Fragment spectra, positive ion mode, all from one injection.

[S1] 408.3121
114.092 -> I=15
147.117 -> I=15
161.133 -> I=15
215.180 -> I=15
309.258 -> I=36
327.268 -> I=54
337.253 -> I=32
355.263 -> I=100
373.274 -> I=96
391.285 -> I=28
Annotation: The ion is C24H42NO4+. Retention time: 7.7 min.

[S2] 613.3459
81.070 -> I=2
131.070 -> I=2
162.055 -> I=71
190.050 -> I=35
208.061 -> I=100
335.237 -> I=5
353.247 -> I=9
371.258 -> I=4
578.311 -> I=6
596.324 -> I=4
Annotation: Unassigned. Retention time: 7.8 min.

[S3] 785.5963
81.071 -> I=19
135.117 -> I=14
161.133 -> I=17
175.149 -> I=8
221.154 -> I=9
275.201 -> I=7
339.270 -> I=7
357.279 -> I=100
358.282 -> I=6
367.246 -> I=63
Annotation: The ion is C48H81O8+. Likely class: Steroids and steroid derivatives. Retention time: 7.6 min.
Ranked candidates for C24H40O4 [2M+H]+: Hyodeoxycholic acid, CC(CCC(=O)O)C1CCC2C3CC(O)C4CC(O)CCC4(C)C3CCC12C 0.30; ChenoDeoxyCholic acid, CC(CCC(=O)O)C1CCC2C3C(O)CC4CC(O)CCC4(C)C3CCC12C 0.12; CC(CCC(=O)O)C1CCC2C3CCC4CC(O)CCC4(C)C3C(O)CC12C 0.04; none of these 0.54

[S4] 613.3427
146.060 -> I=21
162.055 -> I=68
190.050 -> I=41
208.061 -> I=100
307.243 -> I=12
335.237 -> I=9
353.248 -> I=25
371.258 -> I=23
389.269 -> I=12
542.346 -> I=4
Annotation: Unknown. Retention time: 7.8 min.

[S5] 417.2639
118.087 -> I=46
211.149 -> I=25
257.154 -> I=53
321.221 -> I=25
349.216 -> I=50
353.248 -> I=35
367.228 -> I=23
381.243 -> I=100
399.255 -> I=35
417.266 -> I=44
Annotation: The ion is C25H37O5+. Likely class: Steroids and steroid derivatives. Retention time: 7.7 min.

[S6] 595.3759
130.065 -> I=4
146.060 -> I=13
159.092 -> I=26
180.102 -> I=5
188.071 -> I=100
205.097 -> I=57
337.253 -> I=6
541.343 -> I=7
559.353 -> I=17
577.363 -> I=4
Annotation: C35H51N2O6+; most likely C35H50N2O6 as [M+H]+. No structure assigned. Likely class: Steroids and steroid derivatives. Retention time: 7.4 min.

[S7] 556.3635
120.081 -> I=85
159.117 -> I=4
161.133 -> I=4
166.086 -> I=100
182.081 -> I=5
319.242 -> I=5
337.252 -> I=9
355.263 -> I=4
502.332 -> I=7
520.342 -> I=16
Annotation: [M+H]+ of C33H49NO6: Phe-CA, CC(CCC(=O)NC(Cc1ccccc1)C(=O)O)C1CCC2C3C(O)CC4CC(O)CCC4(C)C3CC(O)C12C, or an isomer much like it. Retention time: 7.5 min.

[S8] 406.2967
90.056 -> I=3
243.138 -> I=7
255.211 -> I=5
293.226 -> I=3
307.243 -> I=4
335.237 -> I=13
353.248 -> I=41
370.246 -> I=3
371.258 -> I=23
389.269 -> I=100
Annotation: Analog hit: Digitoxigenin | CC12CCC(O)CC1CCC1C2CCC2(C)C(C3=CC(=O)OC3)CCC12O | [M+NH4]+ | delta +14.0157 | +CH2. That gives C24H36O4 ([M+NH4]+). Treat the relationship as a lead only. Retention time: 7.6 min.

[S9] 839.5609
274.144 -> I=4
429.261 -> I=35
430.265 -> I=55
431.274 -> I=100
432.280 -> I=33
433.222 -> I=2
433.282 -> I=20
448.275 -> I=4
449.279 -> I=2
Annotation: The ion is C48H80NaO10+. Likely class: Steroids and steroid derivatives. Retention time: 6.7 min.

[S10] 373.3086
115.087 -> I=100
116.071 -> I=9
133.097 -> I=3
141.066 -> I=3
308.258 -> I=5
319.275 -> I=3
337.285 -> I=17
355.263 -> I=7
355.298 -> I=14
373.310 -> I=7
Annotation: C20H41N2O4+; most likely C20H40N2O4 as [M+H]+. No structure assigned. Likely class: Carboxylic acids and derivatives. Retention time: 7.7 min.

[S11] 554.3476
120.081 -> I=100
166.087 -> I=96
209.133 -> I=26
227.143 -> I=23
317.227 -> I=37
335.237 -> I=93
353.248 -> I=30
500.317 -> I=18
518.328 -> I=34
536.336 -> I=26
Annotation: Level 3: related to the [M+H]+ ion of Phe-gMCA, CC(CCC(=O)NC(Cc1ccccc1)C(=O)O)C1CCC2C3C(O)C(O)C4CC(O)CCC4(C)C3CCC12C, with -H2 (-2.0157 Da). So [M+H]+ of C33H47NO6. Most simply two fewer hydrogens (one more ring or double bond), position undetermined. Treat the relationship as a lead only. Retention time: 7.5 min.

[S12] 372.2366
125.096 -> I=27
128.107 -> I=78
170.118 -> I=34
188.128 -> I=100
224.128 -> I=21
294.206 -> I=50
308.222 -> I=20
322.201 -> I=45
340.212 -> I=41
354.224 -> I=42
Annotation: C19H34NO6+; most likely C19H33NO6 as [M+H]+. No structure assigned. Retention time: 7.6 min.

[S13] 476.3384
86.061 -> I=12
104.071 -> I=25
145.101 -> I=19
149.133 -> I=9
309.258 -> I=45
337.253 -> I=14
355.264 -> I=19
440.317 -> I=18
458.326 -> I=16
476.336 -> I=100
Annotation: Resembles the [M+H]+ spectrum of a known compound (CC(CCC(=O)OCC(C)(C)N)C1CCC2C3CCC4CC(O)CCC4(C)C3CC(=O)C12C, m/z 462.3578); the precursor differs by +O -H2. So [M+H]+ of C28H45NO5. Reads as CH2 oxidized to a carbonyl. The scaffold is a hypothesis. Retention time: 7.3 min.

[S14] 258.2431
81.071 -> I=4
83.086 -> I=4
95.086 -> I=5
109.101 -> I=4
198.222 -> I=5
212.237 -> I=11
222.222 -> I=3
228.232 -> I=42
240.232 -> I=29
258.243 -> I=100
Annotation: The ion is C15H32NO2+. Retention time: 7.7 min.

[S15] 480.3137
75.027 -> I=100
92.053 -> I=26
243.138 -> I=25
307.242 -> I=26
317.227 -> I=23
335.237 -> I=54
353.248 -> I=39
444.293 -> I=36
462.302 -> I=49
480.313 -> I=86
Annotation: C27H46NO4S+; most likely C27H45NO4S as [M+H]+. No structure assigned. Likely class: Steroids and steroid derivatives. Retention time: 7.1 min.
Ranked candidates for C27H45NO4S [M+H]+: CSCCNC(=O)CCC(C)C1CCC2C3C(O)CC4CC(O)CCC4(C)C3CC(=O)C12C (in silico) 0.14; none of these 0.86

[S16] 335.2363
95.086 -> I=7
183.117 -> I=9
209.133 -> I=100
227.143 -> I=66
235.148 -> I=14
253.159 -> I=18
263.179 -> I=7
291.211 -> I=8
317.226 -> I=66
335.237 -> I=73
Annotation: Best ion formula, uncertain: C24H31O+. Retention time: 6.8 min.

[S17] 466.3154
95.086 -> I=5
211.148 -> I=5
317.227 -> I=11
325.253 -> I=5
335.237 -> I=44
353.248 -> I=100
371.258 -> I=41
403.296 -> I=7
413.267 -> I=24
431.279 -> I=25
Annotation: C26H44NO6+; most likely C26H40O6 as [M+NH4]+. No structure assigned. Likely class: Steroids and steroid derivatives. Retention time: 7.8 min.
Ranked candidates for C26H40O6 [M+NH4]+: CC(=O)OC1CC2CC(O)CCC2(C)C2CC(=O)C3(C)C(C(C)CCC(=O)O)CCC3C12 0.09; CC(CCC(=O)OCCO)C1CCC2C3C(=O)CC4CC(O)CCC4(C)C3CC(=O)C12C 0.06; none of these 0.85

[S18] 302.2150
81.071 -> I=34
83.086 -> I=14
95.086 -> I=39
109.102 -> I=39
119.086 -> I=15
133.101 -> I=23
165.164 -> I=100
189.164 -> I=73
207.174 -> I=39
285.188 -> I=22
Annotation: Best ion formula, uncertain: C16H32NO2S+. Retention time: 7.7 min.

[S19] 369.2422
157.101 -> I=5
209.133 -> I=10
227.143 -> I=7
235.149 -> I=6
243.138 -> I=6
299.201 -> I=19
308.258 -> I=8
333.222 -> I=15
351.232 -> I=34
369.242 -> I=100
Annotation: The ion is C24H33O3+. May be an in-source fragment. Retention time: 7.0 min.

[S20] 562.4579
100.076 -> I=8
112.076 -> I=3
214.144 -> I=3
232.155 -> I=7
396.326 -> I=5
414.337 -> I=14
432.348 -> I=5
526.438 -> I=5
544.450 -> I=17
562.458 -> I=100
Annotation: C33H60N3O4+; most likely C33H59N3O4 as [M+H]+. No structure assigned. Likely class: Steroids and steroid derivatives. Retention time: 6.7 min.
Ranked candidates for C33H59N3O4 [M+H]+: CC(=O)NCCCCNCCCNC(=O)CCC(C)C1CCC2C3CCC4CC(O)CCC4(C)C3CC(O)C12C 0.30; CC(=O)NCCCCNCCCNC(=O)CCC(C)C1CCC2C3CC(O)C4CC(O)CCC4(C)C3CCC12C 0.13; N-acetyl-spermidine-CDCA, CC(=O)NCCCCNCCCNC(=O)CCC(C)C1CCC2C3C(O)CC4CC(O)CCC4(C)C3CCC12C 0.12; none of these 0.45

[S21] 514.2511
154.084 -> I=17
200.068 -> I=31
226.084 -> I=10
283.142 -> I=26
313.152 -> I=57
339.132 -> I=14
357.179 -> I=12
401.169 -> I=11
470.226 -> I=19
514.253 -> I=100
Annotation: Not annotated. Retention time: 6.9 min.

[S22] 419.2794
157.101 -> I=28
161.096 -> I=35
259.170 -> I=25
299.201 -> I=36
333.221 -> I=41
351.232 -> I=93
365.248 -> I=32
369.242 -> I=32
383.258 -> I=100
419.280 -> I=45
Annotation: C25H39O5+; most likely C25H38O5 as [M+H]+. No structure assigned. Retention time: 7.8 min.

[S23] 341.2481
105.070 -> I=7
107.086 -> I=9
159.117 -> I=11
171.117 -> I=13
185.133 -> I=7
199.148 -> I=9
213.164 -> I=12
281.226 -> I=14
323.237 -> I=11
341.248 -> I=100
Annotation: The ion is C23H33O2+. Likely class: Steroids and steroid derivatives. May be an in-source fragment. Retention time: 6.7 min.

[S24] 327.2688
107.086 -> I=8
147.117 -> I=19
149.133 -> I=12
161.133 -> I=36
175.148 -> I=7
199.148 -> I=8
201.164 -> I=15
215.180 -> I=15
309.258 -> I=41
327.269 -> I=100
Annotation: The ion is C23H35O+. Likely class: Steroids and steroid derivatives. Retention time: 7.7 min.

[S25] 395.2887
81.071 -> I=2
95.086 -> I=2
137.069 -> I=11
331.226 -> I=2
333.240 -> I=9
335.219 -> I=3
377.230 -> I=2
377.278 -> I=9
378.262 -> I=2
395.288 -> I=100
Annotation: C20H40N2NaO4+; most likely C20H40N2O4 as [M+Na]+. No structure assigned. This ion alone may not settle the call. Retention time: 7.7 min.

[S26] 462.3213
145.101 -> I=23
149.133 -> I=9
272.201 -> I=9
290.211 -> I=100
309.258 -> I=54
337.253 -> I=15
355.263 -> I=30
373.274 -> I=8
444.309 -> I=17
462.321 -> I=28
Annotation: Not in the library, but it fragments like methyl (3alpha)-3-hydroxy-12-oxocholan-24-oate (COC(=O)CCC(C)C1CCC2C3CCC4CC(O)CCC4(C)C3CC(=O)C12C) offset by +57.0215 = +C2H3NO. Likely C27H43NO5, observed as [M+H]+. Treat the relationship as a lead only. Retention time: 7.4 min.

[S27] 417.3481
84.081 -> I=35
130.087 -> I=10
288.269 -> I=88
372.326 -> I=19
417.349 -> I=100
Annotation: Formula only (level 4): C26H44N2O2, [M+H]+. Retention time: 7.2 min.

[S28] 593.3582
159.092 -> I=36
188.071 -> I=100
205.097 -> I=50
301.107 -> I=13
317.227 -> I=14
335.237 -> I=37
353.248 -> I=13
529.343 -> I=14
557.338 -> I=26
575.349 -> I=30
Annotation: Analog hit: Trp-bMCA | CC(CCC(=O)NC(Cc1c[nH]c2ccccc12)C(=O)O)C1CCC2C3C(O)C(O)C4CC(O)CCC4(C)C3CCC12C | [M+H]+ | delta -2.0157 | -H2. Likely C35H48N2O6, observed as [M+H]+. The scaffold is a hypothesis. Retention time: 7.4 min.

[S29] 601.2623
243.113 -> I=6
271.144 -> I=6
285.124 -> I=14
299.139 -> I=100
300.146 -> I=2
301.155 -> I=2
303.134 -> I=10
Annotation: The ion is C33H37N4O7+. Likely class: Tetrapyrroles and derivatives. Retention time: 7.2 min.

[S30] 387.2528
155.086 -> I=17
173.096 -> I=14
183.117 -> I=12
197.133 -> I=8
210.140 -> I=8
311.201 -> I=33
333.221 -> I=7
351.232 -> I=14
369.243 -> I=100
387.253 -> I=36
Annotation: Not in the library, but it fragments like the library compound (CC(CCC(=O)O)C1CCC2C3C(=O)CC4CC(=O)CCC4(C)C3CCC12C) offset by -2.0157 = -H2. Formula C24H34O4, [M+H]+. Treat the relationship as a lead only. Retention time: 7.6 min.

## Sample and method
Organism or sample type: Mus musculus
Mass spectrometer: Q Exactive
Study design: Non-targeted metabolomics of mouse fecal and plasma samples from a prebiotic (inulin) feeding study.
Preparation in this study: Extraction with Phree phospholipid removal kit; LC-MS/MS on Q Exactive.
Material: feces
Treatment: inulin prebiotic
Extract: Phree phospholipid removal kit
Project: Plasma and Fecal Samples
Keywords: metabolomics, plasma
